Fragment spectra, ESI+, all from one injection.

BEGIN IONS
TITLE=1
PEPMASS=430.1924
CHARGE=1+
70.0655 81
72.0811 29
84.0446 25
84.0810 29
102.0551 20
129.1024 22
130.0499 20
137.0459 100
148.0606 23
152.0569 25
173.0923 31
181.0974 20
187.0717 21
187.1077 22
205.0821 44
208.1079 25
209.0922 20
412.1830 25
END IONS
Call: Ion C17H28N5O8+, likely [M+H]+ of C17H27N5O8; structure open. (p = 0.95). tR 0.4 min.
Fragment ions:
412.1830 = C17H26N5O7+ (loss of H2O)
209.0922 = C10H13N2O3+
208.1079 = C10H14N3O2+
205.0821 = C7H13N2O5+
187.1077 = C8H15N2O3+
187.0717 = C7H11N2O4+
181.0974 = C9H13N2O2+
173.0923 = C7H13N2O3+
152.0569 = C5H6N5O+
148.0606 = C5H10NO4+
137.0459 = C5H5N4O+
130.0499 = C5H8NO3+
129.1024 = C6H13N2O+
102.0551 = C4H8NO2+
84.0810 = C5H10N+
84.0446 = C4H6NO+
72.0811 = C4H10N+
70.0655 = C4H8N+
Possible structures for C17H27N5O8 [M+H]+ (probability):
NC(=O)CCC(N)C(=O)N1CCCC1C(=O)NCC(=O)NC(CCC(=O)O)C(=O)O (in silico), p=0.13
none of these, p=0.87

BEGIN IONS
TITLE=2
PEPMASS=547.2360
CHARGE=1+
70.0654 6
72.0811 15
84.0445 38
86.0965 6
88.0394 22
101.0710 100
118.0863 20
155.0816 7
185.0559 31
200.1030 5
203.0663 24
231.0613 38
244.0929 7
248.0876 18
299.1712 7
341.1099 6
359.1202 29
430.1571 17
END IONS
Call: Ion C21H35N6O11+, likely [M+H]+ of C21H34N6O11; structure open. Likely class: Carboxylic acids and derivatives. (p = 0.99). tR 0.5 min.
Fragment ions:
430.1571 = C16H24N5O9+ (loss of C5H11NO2)
359.1202 = C13H19N4O8+ (loss of C8H16N2O3)
341.1099 = C13H17N4O7+
248.0876 = C8H14N3O6+
244.0929 = C9H14N3O5+
231.0613 = C8H11N2O6+
203.0663 = C7H11N2O5+
200.1030 = C8H14N3O3+
185.0559 = C7H9N2O4+
155.0816 = C7H11N2O2+
118.0863 = C5H12NO2+
101.0710 = C4H9N2O+
88.0394 = C3H6NO2+
86.0965 = C5H12N+
84.0445 = C4H6NO+
72.0811 = C4H10N+
70.0654 = C4H8N+
Possible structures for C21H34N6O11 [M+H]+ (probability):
CC(NC(=O)C(CCC(N)=O)NC(=O)C(CC(=O)O)NC(=O)C(N)CC(=O)O)C(=O)NC(C(=O)O)C(C)C (in silico), p=0.17
none of these, p=0.83

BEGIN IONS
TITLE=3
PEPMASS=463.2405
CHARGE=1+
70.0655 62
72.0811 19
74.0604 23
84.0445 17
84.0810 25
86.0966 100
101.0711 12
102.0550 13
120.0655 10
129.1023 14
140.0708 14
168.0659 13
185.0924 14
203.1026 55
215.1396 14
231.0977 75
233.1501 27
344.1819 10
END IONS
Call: Ion C19H35N4O9+, likely [M+H]+ of C19H34N4O9; structure open. Likely class: Polypeptides. (p = 0.94). tR 0.7 min.
Fragment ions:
344.1819 = C15H26N3O6+ (loss of C4H9NO3)
233.1501 = C10H21N2O4+
231.0977 = C9H15N2O5+
215.1396 = C10H19N2O3+
203.1026 = C8H15N2O4+
185.0924 = C8H13N2O3+
168.0659 = C8H10NO3+
140.0708 = C7H10NO2+
129.1023 = C6H13N2O+
120.0655 = C4H10NO3+
102.0550 = C4H8NO2+
101.0711 = C4H9N2O+
86.0966 = C5H12N+
84.0810 = C5H10N+
84.0445 = C4H6NO+
74.0604 = C3H8NO+
72.0811 = C4H10N+
70.0655 = C4H8N+
Possible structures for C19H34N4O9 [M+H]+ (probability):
CC(C)CC(NC(=O)C(CCC(=O)O)NC(=O)C(N)C(C)O)C(=O)NC(C(=O)O)C(C)O (in silico), p=0.08
CCC(C)C(NC(=O)C(CCC(=O)O)NC(=O)C(N)C(C)O)C(=O)NC(C(=O)O)C(C)O (in silico), p=0.04
none of these, p=0.88
